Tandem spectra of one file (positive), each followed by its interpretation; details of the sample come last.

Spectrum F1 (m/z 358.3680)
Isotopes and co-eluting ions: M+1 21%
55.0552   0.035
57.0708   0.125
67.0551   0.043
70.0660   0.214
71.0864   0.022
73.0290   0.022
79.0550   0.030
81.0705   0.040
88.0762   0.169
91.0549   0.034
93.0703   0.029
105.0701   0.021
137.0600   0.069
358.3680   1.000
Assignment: The ion is C22H48NO2+. It comes off at 424 s. Energy setting: 60.
Peak assignments: m/z 55.0552 C4H7+ | m/z 57.0708 C4H9+ | m/z 67.0551 C5H7+ | m/z 71.0864 C5H11+ | m/z 73.0290 C3H5O2+ | m/z 79.0550 C6H7+ | m/z 81.0705 C6H9+ | m/z 93.0703 C7H9+ | m/z 358.3680 precursor

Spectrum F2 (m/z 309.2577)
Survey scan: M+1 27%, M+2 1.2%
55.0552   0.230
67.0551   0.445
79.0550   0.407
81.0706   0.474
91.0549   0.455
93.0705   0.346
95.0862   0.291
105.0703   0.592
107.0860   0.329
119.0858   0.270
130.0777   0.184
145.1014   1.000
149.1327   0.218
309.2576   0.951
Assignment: The ion is C23H33+. Another ion of the same compound would help confirm this. It comes off at 356 s. Energy setting: 60.
Peak assignments: m/z 55.0552 C4H7+ | m/z 67.0551 C5H7+ | m/z 79.0550 C6H7+ | m/z 81.0706 C6H9+ | m/z 91.0549 C7H7+ | m/z 93.0705 C7H9+ | m/z 95.0862 C7H11+ | m/z 105.0703 C8H9+ | m/z 107.0860 C8H11+ | m/z 119.0858 C9H11+ | m/z 130.0777 C10H10+• | m/z 145.1014 C11H13+ | m/z 149.1327 C11H17+ | m/z 309.2576 precursor

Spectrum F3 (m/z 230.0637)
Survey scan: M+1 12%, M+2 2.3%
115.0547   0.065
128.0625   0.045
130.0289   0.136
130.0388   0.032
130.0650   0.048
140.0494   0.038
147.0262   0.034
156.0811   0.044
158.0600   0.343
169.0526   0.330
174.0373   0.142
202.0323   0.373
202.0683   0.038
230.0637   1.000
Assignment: The ion is C13H12NOS+. It comes off at 382 s. Energy setting: 60.
Peak assignments: m/z 115.0547 C9H7+ | m/z 128.0625 C10H8+• | m/z 130.0650 C9H8N+ (C4H4OS lost) | m/z 140.0494 C10H6N+ (C3H6OS lost) | m/z 147.0262 C9H7S+ (C4H5NO lost) | m/z 156.0811 C11H10N+ (C2H2OS lost) | m/z 158.0600 C10H8NO+ (C3H4S lost) | m/z 169.0526 C11H7NO+• | m/z 174.0373 C10H8NS+ (C3H4O lost) | m/z 202.0323 C11H8NOS+ (C2H4 lost) | m/z 230.0637 precursor

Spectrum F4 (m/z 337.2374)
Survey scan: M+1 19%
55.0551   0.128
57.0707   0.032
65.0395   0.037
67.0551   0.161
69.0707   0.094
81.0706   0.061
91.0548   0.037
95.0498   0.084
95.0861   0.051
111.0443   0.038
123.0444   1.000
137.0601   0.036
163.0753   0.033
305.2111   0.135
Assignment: Ion C20H33O4+, likely [M+H]+ of C20H32O4; structure open. It comes off at 467 s. Energy setting: 60.
Chance of each structure for C20H32O4 [M+H]+: COC(=O)CCCCCCCCCCCCc1cc(O)cc(O)c1 (in silico) (12%) | not listed (88%)
Peak assignments: m/z 55.0551 C4H7+ | m/z 67.0551 C5H7+ | m/z 69.0707 C5H9+ | m/z 81.0706 C6H9+ | m/z 95.0498 C6H7O+ | m/z 95.0861 C7H11+ | m/z 123.0444 C7H7O2+

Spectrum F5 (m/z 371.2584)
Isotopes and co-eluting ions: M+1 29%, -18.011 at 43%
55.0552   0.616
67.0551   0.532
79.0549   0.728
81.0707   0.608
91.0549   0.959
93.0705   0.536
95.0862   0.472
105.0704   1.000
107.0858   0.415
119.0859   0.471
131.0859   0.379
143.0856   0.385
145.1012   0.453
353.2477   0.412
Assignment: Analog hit: Iloprost | CC#CCC(C)C(O)C=CC1C(O)CC2CC(=CCCCC(=O)O)CC21 | [M+H-H2O]+ | delta +28.0313 | +C2H4. Ion formula C24H35O3+. Treat the relationship as a lead only. It comes off at 233 s. Energy setting: 60.
Peak assignments: m/z 55.0552 C4H7+ | m/z 67.0551 C5H7+ | m/z 79.0549 C6H7+ | m/z 81.0707 C6H9+ | m/z 91.0549 C7H7+ | m/z 93.0705 C7H9+ | m/z 95.0862 C7H11+ | m/z 105.0704 C8H9+ | m/z 107.0858 C8H11+ | m/z 119.0859 C9H11+ | m/z 131.0859 C10H11+ | m/z 143.0856 C11H11+ | m/z 145.1012 C11H13+

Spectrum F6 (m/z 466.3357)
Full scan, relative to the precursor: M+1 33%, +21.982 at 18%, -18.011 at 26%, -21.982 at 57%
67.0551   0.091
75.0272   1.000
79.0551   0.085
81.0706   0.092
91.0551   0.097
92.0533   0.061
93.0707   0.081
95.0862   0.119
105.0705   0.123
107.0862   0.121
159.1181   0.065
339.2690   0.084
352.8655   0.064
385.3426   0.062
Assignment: The ion is C27H48NO3S+. Likely class: Steroids and steroid derivatives. It comes off at 350 s. Energy setting: 60.
Peak assignments: m/z 67.0551 C5H7+ | m/z 75.0272 C3H7S+ | m/z 79.0551 C6H7+ | m/z 81.0706 C6H9+ | m/z 91.0551 C7H7+ | m/z 92.0533 C3H10NS+ | m/z 93.0707 C7H9+ | m/z 95.0862 C7H11+ | m/z 105.0705 C8H9+ | m/z 107.0862 C8H11+ | m/z 159.1181 C12H15+ | m/z 339.2690 C24H35O+

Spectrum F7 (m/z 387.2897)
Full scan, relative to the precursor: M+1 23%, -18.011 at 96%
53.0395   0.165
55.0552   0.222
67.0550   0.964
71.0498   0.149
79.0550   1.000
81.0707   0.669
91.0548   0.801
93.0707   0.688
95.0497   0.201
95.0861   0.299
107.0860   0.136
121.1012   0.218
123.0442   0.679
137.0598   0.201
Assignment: The ion is C25H39O3+. It comes off at 500 s. Energy setting: 60.
Peak assignments: m/z 53.0395 C4H5+ | m/z 55.0552 C4H7+ | m/z 67.0550 C5H7+ | m/z 71.0498 C4H7O+ | m/z 79.0550 C6H7+ | m/z 81.0707 C6H9+ | m/z 91.0548 C7H7+ | m/z 93.0707 C7H9+ | m/z 95.0497 C6H7O+ | m/z 95.0861 C7H11+ | m/z 107.0860 C8H11+ | m/z 121.1012 C9H13+ | m/z 123.0442 C7H7O2+ | m/z 137.0598 C8H9O2+

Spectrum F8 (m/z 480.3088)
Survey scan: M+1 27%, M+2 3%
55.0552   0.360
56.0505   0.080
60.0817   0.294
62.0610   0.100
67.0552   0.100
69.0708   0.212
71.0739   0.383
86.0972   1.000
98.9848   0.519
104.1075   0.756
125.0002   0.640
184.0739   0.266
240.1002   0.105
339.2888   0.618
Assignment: The ion is C23H47NO7P+. Likely class: Glycerophospholipids. It comes off at 465 s. Energy setting: 60.
Peak assignments: m/z 55.0552 C4H7+ | m/z 56.0505 C3H6N+ | m/z 60.0817 C3H10N+ | m/z 62.0610 C2H8NO+ | m/z 67.0552 C5H7+ | m/z 69.0708 C5H9+ | m/z 86.0972 C5H12N+ | m/z 98.9848 H4O4P+ | m/z 104.1075 C5H14NO+ | m/z 125.0002 C2H6O4P+ | m/z 184.0739 C5H15NO4P+ | m/z 240.1002 C8H19NO5P+

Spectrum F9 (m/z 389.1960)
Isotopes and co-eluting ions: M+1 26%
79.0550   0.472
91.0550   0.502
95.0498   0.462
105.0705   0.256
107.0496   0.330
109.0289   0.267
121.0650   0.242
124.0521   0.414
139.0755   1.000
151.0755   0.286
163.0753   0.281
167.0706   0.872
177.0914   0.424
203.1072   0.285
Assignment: The ion is C22H29O6+. It comes off at 278 s. Energy setting: 60.
Peak assignments: m/z 79.0550 C6H7+ | m/z 91.0550 C7H7+ | m/z 95.0498 C6H7O+ | m/z 105.0705 C8H9+ | m/z 107.0496 C7H7O+ | m/z 109.0289 C6H5O2+ | m/z 121.0650 C8H9O+ | m/z 124.0521 C7H8O2+• | m/z 139.0755 C8H11O2+ | m/z 151.0755 C9H11O2+ | m/z 163.0753 C10H11O2+ | m/z 167.0706 C9H11O3+ | m/z 177.0914 C11H13O2+ | m/z 203.1072 C13H15O2+

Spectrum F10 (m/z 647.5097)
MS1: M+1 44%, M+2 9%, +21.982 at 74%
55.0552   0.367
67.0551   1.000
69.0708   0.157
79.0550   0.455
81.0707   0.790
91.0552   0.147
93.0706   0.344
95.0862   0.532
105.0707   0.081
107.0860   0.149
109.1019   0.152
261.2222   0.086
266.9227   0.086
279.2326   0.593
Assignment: Level 4: C36H70O9 | [M+H]+. It comes off at 350 s. Energy setting: 60.
Peak assignments: m/z 55.0552 C4H7+ | m/z 67.0551 C5H7+ | m/z 69.0708 C5H9+ | m/z 79.0550 C6H7+ | m/z 81.0707 C6H9+ | m/z 91.0552 C7H7+ | m/z 93.0706 C7H9+ | m/z 95.0862 C7H11+ | m/z 105.0707 C8H9+ | m/z 107.0860 C8H11+ | m/z 109.1019 C8H13+ | m/z 261.2222 C18H29O+ | m/z 279.2326 C18H31O2+

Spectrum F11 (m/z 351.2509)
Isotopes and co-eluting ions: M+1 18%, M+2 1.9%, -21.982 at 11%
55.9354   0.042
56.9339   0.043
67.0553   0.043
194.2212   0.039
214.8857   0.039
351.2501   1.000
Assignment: Not annotated. It comes off at 476 s. Energy setting: 60.

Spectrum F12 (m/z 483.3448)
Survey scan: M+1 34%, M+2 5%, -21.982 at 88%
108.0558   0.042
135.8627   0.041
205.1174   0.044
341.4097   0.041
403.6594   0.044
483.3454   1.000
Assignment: Not annotated. It comes off at 376 s. Energy setting: 60.

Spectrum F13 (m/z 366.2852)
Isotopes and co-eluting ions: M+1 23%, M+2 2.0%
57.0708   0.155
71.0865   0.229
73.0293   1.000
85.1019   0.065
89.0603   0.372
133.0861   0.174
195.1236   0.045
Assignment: Ion C18H40NO6+, likely [M+NH4]+ of C18H36O6; structure open. It comes off at 504 s. Energy setting: 60.
Peak assignments: m/z 57.0708 C4H9+ | m/z 71.0865 C5H11+ | m/z 73.0293 C3H5O2+ | m/z 85.1019 C6H13+ | m/z 89.0603 C4H9O2+ | m/z 133.0861 C6H13O3+ | m/z 195.1236 C8H19O5+

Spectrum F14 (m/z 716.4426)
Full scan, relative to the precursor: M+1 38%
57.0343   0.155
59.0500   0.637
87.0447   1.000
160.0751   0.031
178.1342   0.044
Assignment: Unassigned. It comes off at 469 s. Energy setting: 60.

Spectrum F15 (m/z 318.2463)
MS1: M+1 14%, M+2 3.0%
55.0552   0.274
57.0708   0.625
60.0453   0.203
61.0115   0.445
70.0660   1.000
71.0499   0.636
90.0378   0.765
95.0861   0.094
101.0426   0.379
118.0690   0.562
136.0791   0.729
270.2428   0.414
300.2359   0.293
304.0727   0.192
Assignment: Ion C17H36NO2S+, likely [M+H]+ of C17H35NO2S; structure open. It comes off at 454 s. Energy setting: 60.
Chance of each structure for C17H35NO2S [M+H]+: N-(1-hydroxy-4-methylsulfanylbutan-2-yl)dodecanamide, CCCCCCCCCCCC(=O)NC(CO)CCSC (23%) | not listed (77%)
Peak assignments: m/z 55.0552 C4H7+ | m/z 57.0708 C4H9+ | m/z 60.0453 C2H6NO+ | m/z 61.0115 C2H5S+ | m/z 70.0660 C4H8N+ | m/z 71.0499 C4H7O+ | m/z 90.0378 C3H8NS+ | m/z 95.0861 C7H11+ | m/z 101.0426 C5H9S+ | m/z 118.0690 C5H12NS+ | m/z 136.0791 C5H14NOS+

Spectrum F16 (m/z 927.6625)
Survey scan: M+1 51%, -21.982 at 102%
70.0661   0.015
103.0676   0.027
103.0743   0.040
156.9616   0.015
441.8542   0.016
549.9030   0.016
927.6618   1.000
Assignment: Unknown. It comes off at 199 s. Energy setting: 60.

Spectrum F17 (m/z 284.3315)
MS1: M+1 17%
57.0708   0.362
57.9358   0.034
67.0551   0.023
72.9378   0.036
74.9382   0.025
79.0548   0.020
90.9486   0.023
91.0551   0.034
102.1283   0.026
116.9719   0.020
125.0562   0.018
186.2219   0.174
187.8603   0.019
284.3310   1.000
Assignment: The ion is C19H42N+. Likely class: Organonitrogen compounds. It comes off at 337 s. Energy setting: 60.
Peak assignments: m/z 57.0708 C4H9+ | m/z 102.1283 C6H16N+ | m/z 186.2219 C12H28N+ (C7H14 lost) | m/z 284.3310 precursor

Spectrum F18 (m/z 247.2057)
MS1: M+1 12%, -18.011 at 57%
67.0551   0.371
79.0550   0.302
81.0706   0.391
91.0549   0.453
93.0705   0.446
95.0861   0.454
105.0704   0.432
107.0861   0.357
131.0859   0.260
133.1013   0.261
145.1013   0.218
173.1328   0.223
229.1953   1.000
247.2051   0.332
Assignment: The ion is C17H27O+. It comes off at 551 s. Energy setting: 60.
Chance of each structure for C17H26O [M+H]+: CCC=CCC=CCC=CCC=CCCC(C)=O (in silico) (13%) | not listed (87%)
Peak assignments: m/z 67.0551 C5H7+ | m/z 79.0550 C6H7+ | m/z 81.0706 C6H9+ | m/z 91.0549 C7H7+ | m/z 93.0705 C7H9+ | m/z 95.0861 C7H11+ | m/z 105.0704 C8H9+ | m/z 107.0861 C8H11+ | m/z 131.0859 C10H11+ | m/z 133.1013 C10H13+ | m/z 145.1013 C11H13+ | m/z 173.1328 C13H17+ (C4H10O lost) | m/z 229.1953 C17H25+ (H2O lost) | m/z 247.2051 precursor

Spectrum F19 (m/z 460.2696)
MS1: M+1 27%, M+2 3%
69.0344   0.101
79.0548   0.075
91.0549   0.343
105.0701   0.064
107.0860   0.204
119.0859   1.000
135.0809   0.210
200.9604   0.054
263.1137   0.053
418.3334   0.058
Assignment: The ion is best explained as C26H38NO6+. It comes off at 367 s. Energy setting: 60.
Peak assignments: m/z 69.0344 C4H5O+ | m/z 79.0548 C6H7+ | m/z 91.0549 C7H7+ | m/z 105.0701 C8H9+ | m/z 107.0860 C8H11+ | m/z 119.0859 C9H11+ | m/z 135.0809 C9H11O+

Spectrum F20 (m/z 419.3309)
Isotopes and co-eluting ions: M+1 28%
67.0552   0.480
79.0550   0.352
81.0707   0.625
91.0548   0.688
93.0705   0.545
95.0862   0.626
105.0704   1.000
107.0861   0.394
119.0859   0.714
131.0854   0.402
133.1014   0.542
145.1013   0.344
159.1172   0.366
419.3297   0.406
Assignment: The ion is C30H43O+. It comes off at 412 s. Energy setting: 60.
Peak assignments: m/z 67.0552 C5H7+ | m/z 79.0550 C6H7+ | m/z 81.0707 C6H9+ | m/z 91.0548 C7H7+ | m/z 93.0705 C7H9+ | m/z 95.0862 C7H11+ | m/z 105.0704 C8H9+ | m/z 107.0861 C8H11+ | m/z 119.0859 C9H11+ | m/z 131.0854 C10H11+ | m/z 133.1014 C10H13+ | m/z 145.1013 C11H13+ | m/z 159.1172 C12H15+ | m/z 419.3297 precursor

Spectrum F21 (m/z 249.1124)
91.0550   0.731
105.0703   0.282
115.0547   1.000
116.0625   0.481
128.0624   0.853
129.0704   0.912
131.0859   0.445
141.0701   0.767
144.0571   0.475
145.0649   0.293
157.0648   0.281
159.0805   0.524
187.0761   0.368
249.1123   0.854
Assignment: The ion is C14H17O4+. It comes off at 235 s. Energy setting: 60.
Peak assignments: m/z 91.0550 C7H7+ | m/z 105.0703 C8H9+ | m/z 115.0547 C9H7+ | m/z 116.0625 C9H8+• | m/z 128.0624 C10H8+• | m/z 129.0704 C10H9+ | m/z 131.0859 C10H11+ | m/z 141.0701 C11H9+ | m/z 144.0571 C10H8O+• | m/z 145.0649 C10H9O+ | m/z 157.0648 C11H9O+ (C3H8O3 lost) | m/z 159.0805 C11H11O+ (C3H6O3 lost) | m/z 187.0761 C12H11O2+ (C2H6O2 lost) | m/z 249.1123 precursor

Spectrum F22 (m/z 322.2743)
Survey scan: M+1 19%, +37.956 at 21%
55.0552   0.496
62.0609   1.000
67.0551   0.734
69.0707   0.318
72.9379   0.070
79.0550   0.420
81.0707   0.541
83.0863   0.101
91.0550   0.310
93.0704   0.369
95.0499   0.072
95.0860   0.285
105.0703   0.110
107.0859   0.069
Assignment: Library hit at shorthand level: NAE 18:3 | C20H35NO2 | [M+H]+. Compound class: N-acylethanolamine. It comes off at 482 s. Energy setting: 60.
Peak assignments: m/z 55.0552 C4H7+ | m/z 62.0609 C2H8NO+ | m/z 67.0551 C5H7+ | m/z 69.0707 C5H9+ | m/z 79.0550 C6H7+ | m/z 81.0707 C6H9+ | m/z 91.0550 C7H7+ | m/z 93.0704 C7H9+ | m/z 95.0860 C7H11+ | m/z 107.0859 C8H11+

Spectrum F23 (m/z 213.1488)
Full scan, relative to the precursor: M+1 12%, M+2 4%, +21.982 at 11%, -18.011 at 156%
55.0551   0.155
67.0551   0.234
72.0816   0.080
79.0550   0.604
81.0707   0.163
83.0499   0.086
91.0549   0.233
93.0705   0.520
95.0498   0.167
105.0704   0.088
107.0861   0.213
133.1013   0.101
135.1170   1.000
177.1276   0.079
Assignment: The ion is C12H21O3+. It comes off at 192 s. Energy setting: 60.
Peak assignments: m/z 55.0551 C4H7+ | m/z 67.0551 C5H7+ | m/z 79.0550 C6H7+ | m/z 81.0707 C6H9+ | m/z 83.0499 C5H7O+ | m/z 91.0549 C7H7+ | m/z 93.0705 C7H9+ | m/z 95.0498 C6H7O+ | m/z 105.0704 C8H9+ | m/z 107.0861 C8H11+ | m/z 133.1013 C10H13+ (C2H8O3 lost) | m/z 135.1170 C10H15+ (C2H6O3 lost) | m/z 177.1276 C12H17O+ (2 H2O lost)

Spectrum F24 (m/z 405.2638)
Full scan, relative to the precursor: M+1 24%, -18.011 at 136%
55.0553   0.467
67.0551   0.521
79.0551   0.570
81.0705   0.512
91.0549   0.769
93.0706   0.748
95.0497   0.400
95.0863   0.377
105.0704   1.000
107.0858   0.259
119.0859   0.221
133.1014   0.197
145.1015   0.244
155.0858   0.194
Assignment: Ion C24H37O5+, likely [M+H]+ of C24H36O5; structure open. It comes off at 285 s. Energy setting: 60.
Peak assignments: m/z 55.0553 C4H7+ | m/z 67.0551 C5H7+ | m/z 79.0551 C6H7+ | m/z 81.0705 C6H9+ | m/z 91.0549 C7H7+ | m/z 93.0706 C7H9+ | m/z 95.0497 C6H7O+ | m/z 95.0863 C7H11+ | m/z 105.0704 C8H9+ | m/z 107.0858 C8H11+ | m/z 119.0859 C9H11+ | m/z 133.1014 C10H13+ | m/z 145.1015 C11H13+ | m/z 155.0858 C12H11+

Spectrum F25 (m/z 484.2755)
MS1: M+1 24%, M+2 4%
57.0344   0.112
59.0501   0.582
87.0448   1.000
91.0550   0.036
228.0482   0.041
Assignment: Unknown. It comes off at 339 s. Energy setting: 60.

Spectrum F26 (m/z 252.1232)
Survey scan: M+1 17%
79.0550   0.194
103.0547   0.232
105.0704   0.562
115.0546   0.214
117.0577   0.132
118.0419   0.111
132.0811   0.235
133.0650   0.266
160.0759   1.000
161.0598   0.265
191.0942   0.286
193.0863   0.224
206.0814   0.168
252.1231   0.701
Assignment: The ion is C13H18NO4+. It comes off at 226 s. Energy setting: 60.
Peak assignments: m/z 79.0550 C6H7+ | m/z 103.0547 C8H7+ | m/z 105.0704 C8H9+ | m/z 115.0546 C9H7+ | m/z 117.0577 C8H7N+• | m/z 118.0419 C8H6O+• | m/z 132.0811 C9H10N+ | m/z 133.0650 C9H9O+ | m/z 160.0759 C10H10NO+ (C3H8O3 lost) | m/z 161.0598 C10H9O2+ (C3H9NO2 lost) | m/z 191.0942 C11H13NO2+• | m/z 193.0863 C11H13O3+ (C2H5NO lost) | m/z 206.0814 C11H12NO3+ (C2H6O lost) | m/z 252.1231 precursor

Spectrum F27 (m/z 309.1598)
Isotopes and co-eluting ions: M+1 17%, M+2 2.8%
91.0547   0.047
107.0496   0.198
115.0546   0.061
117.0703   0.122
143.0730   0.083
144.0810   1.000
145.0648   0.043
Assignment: Ion C19H21N2O2+, likely [M+H]+ of C19H20N2O2; structure open. Likely class: Indoles and derivatives. It comes off at 248 s. Energy setting: 60.
Chance of each structure for C19H20N2O2 [M+H]+: 3-(4-hydroxyphenyl)-N-[2-(1H-indol-3-yl)ethyl]propanamide, O=C(CCc1ccc(O)cc1)NCCc1c[nH]c2ccccc12 (in silico) (17%) | not listed (83%)
Peak assignments: m/z 91.0547 C7H7+ | m/z 107.0496 C7H7O+ | m/z 115.0546 C9H7+ | m/z 117.0703 C9H9+ | m/z 144.0810 C10H10N+ | m/z 145.0648 C10H9O+

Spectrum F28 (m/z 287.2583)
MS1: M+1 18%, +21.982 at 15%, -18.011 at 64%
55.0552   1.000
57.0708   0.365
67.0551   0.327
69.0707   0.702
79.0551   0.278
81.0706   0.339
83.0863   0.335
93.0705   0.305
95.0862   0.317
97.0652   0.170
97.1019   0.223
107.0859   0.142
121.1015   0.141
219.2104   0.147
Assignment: Ion C17H35O3+, likely [M+H]+ of C17H34O3; structure open. Likely class: Fatty Acyls. It comes off at 560 s. Energy setting: 60.
Chance of each structure for C17H34O3 [M+H]+: methyl 10-hydroxyhexadecanoate, CCCCCCC(O)CCCCCCCCC(=O)OC (5%) | methyl 9-hydroxyhexadecanoate, CCCCCCCC(O)CCCCCCCC(=O)OC (5%) | Methyl 16-hydroxyhexadecanoate, COC(=O)CCCCCCCCCCCCCCCO (4%) | methyl 8-hydroxyhexadecanoate, CCCCCCCCC(O)CCCCCCC(=O)OC (3%) | methyl 7-hydroxyhexadecanoate, CCCCCCCCCC(O)CCCCCC(=O)OC (3%) | not listed (80%)
Peak assignments: m/z 55.0552 C4H7+ | m/z 57.0708 C4H9+ | m/z 67.0551 C5H7+ | m/z 69.0707 C5H9+ | m/z 79.0551 C6H7+ | m/z 81.0706 C6H9+ | m/z 83.0863 C6H11+ | m/z 93.0705 C7H9+ | m/z 95.0862 C7H11+ | m/z 97.0652 C6H9O+ | m/z 97.1019 C7H13+ | m/z 107.0859 C8H11+ | m/z 121.1015 C9H13+

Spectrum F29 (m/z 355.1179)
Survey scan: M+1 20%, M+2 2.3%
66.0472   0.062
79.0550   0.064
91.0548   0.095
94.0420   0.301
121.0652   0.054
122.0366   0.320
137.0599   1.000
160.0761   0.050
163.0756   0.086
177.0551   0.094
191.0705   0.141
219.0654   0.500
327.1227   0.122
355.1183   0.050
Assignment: The ion is C20H19O6+. It comes off at 211 s. Energy setting: 60.
Peak assignments: m/z 79.0550 C6H7+ | m/z 91.0548 C7H7+ | m/z 94.0420 C6H6O+• | m/z 121.0652 C8H9O+ | m/z 122.0366 C7H6O2+• | m/z 137.0599 C8H9O2+ | m/z 163.0756 C10H11O2+ | m/z 177.0551 C10H9O3+ | m/z 191.0705 C11H11O3+ | m/z 219.0654 C12H11O4+ | m/z 355.1183 precursor

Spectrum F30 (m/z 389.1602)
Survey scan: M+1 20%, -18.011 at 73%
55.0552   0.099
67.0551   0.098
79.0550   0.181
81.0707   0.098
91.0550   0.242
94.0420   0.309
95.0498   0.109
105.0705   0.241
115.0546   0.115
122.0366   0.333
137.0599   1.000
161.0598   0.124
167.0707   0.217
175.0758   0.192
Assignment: Best ion formula, uncertain: C21H25O7+. It comes off at 209 s. Energy setting: 60.
Peak assignments: m/z 55.0552 C4H7+ | m/z 67.0551 C5H7+ | m/z 79.0550 C6H7+ | m/z 81.0707 C6H9+ | m/z 91.0550 C7H7+ | m/z 94.0420 C6H6O+• | m/z 95.0498 C6H7O+ | m/z 105.0705 C8H9+ | m/z 115.0546 C9H7+ | m/z 122.0366 C7H6O2+• | m/z 137.0599 C8H9O2+ | m/z 161.0598 C10H9O2+ | m/z 167.0707 C9H11O3+ | m/z 175.0758 C11H11O2+

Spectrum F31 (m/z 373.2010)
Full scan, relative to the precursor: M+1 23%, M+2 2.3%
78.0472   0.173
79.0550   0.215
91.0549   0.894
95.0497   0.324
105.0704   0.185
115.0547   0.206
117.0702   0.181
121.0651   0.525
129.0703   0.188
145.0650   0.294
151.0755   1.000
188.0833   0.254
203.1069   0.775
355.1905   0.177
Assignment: The ion is C22H29O5+. It comes off at 308 s. Energy setting: 60.
Peak assignments: m/z 78.0472 C6H6+• | m/z 79.0550 C6H7+ | m/z 91.0549 C7H7+ | m/z 95.0497 C6H7O+ | m/z 105.0704 C8H9+ | m/z 115.0547 C9H7+ | m/z 117.0702 C9H9+ | m/z 121.0651 C8H9O+ | m/z 129.0703 C10H9+ | m/z 145.0650 C10H9O+ | m/z 151.0755 C9H11O2+ | m/z 188.0833 C12H12O2+• | m/z 203.1069 C13H15O2+

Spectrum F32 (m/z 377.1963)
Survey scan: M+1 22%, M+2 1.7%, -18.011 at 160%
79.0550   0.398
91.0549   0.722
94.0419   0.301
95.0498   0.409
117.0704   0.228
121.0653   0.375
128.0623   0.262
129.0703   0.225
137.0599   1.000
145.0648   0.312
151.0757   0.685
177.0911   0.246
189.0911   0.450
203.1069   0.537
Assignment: Ion C21H29O6+, likely [M+H]+ of C21H28O6; structure open. It comes off at 252 s. Energy setting: 60.
Chance of each structure for C21H28O6 [M+H]+: 1,2-bis(3,4-dimethoxyphenyl)pentane-1,5-diol, COc1ccc(C(O)C(CCCO)c2ccc(OC)c(OC)c2)cc1OC (15%) | not listed (85%)
Peak assignments: m/z 79.0550 C6H7+ | m/z 91.0549 C7H7+ | m/z 94.0419 C6H6O+• | m/z 95.0498 C6H7O+ | m/z 117.0704 C9H9+ | m/z 121.0653 C8H9O+ | m/z 128.0623 C10H8+• | m/z 129.0703 C10H9+ | m/z 137.0599 C8H9O2+ | m/z 145.0648 C10H9O+ | m/z 151.0757 C9H11O2+ | m/z 177.0911 C11H13O2+ | m/z 189.0911 C12H13O2+ | m/z 203.1069 C13H15O2+

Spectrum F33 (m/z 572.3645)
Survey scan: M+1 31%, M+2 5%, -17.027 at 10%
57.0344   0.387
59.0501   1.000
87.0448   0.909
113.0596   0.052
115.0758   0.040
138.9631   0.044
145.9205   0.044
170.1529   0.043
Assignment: Not annotated. It comes off at 337 s. Energy setting: 60.

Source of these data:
Organism: Rattus norvegicus
MS platform: Thermo Q Exactive Orbitrap
Treatment: normal saline (CCl4 model control)
Health: CCl4-induced liver fibrosis
Time: 2 weeks
Material: feces
Sample metadata: concentration: 0.90%; chromatography: Reversed phase; ACQUITY UPLC HSS T3 (100 x 2.1mm, 1.8um)
Title: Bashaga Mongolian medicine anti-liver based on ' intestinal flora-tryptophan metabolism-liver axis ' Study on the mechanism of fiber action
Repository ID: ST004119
